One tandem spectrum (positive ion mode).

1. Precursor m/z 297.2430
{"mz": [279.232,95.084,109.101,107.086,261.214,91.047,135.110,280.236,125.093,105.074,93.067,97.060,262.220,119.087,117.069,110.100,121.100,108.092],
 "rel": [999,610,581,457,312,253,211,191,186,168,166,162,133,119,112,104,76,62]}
Composition C18H33O3+; not identified further. (p = 0.97). Retention time: 25.4 min.
Peak assignments: 95.084 C7H11+; 107.086 C8H11+ (C10H22O3 lost); 109.101 C8H13+ (C10H20O3 lost); 117.069 C9H9+ (C9H24O3 lost); 119.087 C9H11+ (C9H22O3 lost); 121.100 C9H13+ (C9H20O3 lost); 279.232 C18H31O2+ (H2O lost)
Possible structures for C18H32O3 [M+H]+ (probability): 0.15 Rhizobialide, CCCCCCC(=O)CCCCCCCC1CCC(=O)O1; 0.85 none of these

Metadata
Organism: Bacteria (unidentified marine isolate)
Mass spectrometer: micrOTOF-Q II
Preparation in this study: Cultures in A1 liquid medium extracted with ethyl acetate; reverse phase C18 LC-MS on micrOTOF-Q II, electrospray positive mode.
Insecticidal activity class: C
Material: bacterial culture extract
Medium: A1 liquid medium
Method: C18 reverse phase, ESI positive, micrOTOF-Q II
Extract: ethyl acetate
Title: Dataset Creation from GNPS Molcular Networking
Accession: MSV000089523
